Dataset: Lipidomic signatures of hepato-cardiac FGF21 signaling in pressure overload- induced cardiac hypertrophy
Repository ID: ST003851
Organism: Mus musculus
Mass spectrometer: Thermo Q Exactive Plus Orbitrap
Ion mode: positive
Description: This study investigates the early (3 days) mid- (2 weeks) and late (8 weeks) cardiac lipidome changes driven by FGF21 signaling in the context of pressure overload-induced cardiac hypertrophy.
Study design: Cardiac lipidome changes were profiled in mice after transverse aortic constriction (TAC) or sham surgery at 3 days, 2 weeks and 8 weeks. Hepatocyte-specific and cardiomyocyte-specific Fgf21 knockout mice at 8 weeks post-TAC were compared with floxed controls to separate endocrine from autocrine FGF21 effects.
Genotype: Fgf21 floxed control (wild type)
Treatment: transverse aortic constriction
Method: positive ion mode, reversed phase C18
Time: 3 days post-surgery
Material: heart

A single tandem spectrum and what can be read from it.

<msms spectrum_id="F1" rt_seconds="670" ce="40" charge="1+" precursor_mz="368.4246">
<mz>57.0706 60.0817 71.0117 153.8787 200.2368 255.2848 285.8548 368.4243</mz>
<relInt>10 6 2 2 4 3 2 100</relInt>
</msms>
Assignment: Ion formula C25H54N+; adduct and structure open.
Peaks:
  368.4243 = C25H54N+ (precursor)
  200.2368 = C13H30N+ (loss of C12H24)
  60.0817 = C3H10N+
  57.0706 = C4H9+
Structure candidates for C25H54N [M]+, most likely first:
  docosyl(trimethyl)azanium, CCCCCCCCCCCCCCCCCCCCCC[N+](C)(C)C: 12%
  dodecyl-dimethyl-undecylazanium, CCCCCCCCCCCC[N+](C)(C)CCCCCCCCCCC: 5%
  other: 83%
